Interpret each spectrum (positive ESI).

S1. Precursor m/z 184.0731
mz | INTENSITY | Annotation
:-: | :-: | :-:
184.073 | 100 | C5H15NO4P+ precursor
86.097 | 59 | C5H12N+ (H3PO4 lost)
125.000 | 39 | C2H6O4P+ (C3H9N lost)
60.082 | 12 | C3H10N+ protonated trimethylamine
87.100 | 4 | 
137.079 | 2 | 
98.984 | 2 | H4O4P+ (C5H11N lost)
104.107 | 2 | C5H14NO+ choline
71.074 | 1 | 
166.058 | 1 | 
126.003 | 1 | 
-> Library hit: Phosphocholine; C5H15NO4P; [M]+; C[N+](C)(C)CCOP(=O)(O)O. (Organic nitrogen compounds / Organonitrogen compounds). Elutes at 16 s.

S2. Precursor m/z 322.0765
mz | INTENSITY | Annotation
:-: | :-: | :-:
84.045 | 100 | C4H6NO+
212.055 | 85 | C9H10NO5+ (C2H6O5 lost)
194.045 | 66 | C9H8NO4+ (C2H8O6 lost)
258.061 | 52 | C10H12NO7+ (CH2O2 + H2O lost)
240.050 | 48 | C10H10NO6+ (CH6O4 lost)
112.051 | 35 | 
130.050 | 31 | C5H8NO3+ (C6H8O7 lost)
102.055 | 28 | C4H8NO2+
276.071 | 19 | C10H14NO8+ (CH2O2 lost)
174.039 | 18 | C6H8NO5+ (C5H8O5 lost)
222.040 | 17 | C10H8NO5+ (CH8O5 lost)
85.029 | 16 | C4H5O2+
86.097 | 13 | C5H12N+
166.050 | 12 | C8H8NO3+ (C3H8O7 lost)
156.029 | 11 | C6H6NO4+ (C5H10O6 lost)
70.066 | 11 | C4H8N+
56.050 | 10 | C3H6N+
120.081 | 10 | C8H10N+
213.059 | 10 | 
258.133 | 8 | 
176.034 | 7 | C9H6NO3+ (C2H10O7 lost)
259.064 | 6 | 
99.045 | 6 | C5H7O2+
129.018 | 6 | C5H5O4+ (C6H11NO6 lost)
129.102 | 5 | 
276.046 | 5 | 
184.060 | 5 | C8H10NO4+ (C3H6O6 lost)
88.022 | 5 | 
72.081 | 5 | C4H10N+
137.047 | 5 | 
101.060 | 5 | C5H9O2+
109.006 | 5 | 
241.053 | 4 | 
198.762 | 4 | 
57.028 | 4 | 
252.716 | 4 | 
-> Ion C11H16NO10+, likely [M+H]+ of C11H15NO10; structure open. Class: Carboxylic acids and derivatives. Estimated probability 0.97. Elutes at 34 s.
Candidates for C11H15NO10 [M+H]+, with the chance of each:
  O=C(O)CCC(NC(=O)CC(O)(CC(=O)O)C(=O)O)C(=O)O, p=0.06
  O=C(O)CCC(NC(=O)C(O)(CC(=O)O)CC(=O)O)C(=O)O, p=0.05
  other, p=0.89

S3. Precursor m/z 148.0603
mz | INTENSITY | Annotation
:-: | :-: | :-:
84.045 | 100 | C4H6NO+ (CH2O2 + H2O lost)
130.050 | 32 | C5H8NO3+ (H2O lost)
102.055 | 27 | C4H8NO2+ (CH2O2 lost)
148.060 | 6 | C5H10NO4+ precursor
85.048 | 5 | 
130.966 | 5 | 
56.050 | 3 | C3H6N+ (C2H4O4 lost)
131.053 | 3 | 
107.951 | 2 | 
85.029 | 2 | C4H5O2+ (CH5NO2 lost)
89.940 | 2 | 
-> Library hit: glutamic acid; C5H9NO4; [M+H]+; NC(CCC(=O)O)C(=O)O. A positional isomer or stereoisomer could give the same spectrum. Class: Organic acids and derivatives / Carboxylic acids and derivatives. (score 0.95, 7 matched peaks). Elutes at 38 s.

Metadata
Species: Homo sapiens
Instrument: Q Exactive
Study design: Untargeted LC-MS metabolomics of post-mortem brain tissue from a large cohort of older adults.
Material: brain tissue
Title: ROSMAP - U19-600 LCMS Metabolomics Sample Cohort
Keywords: brain
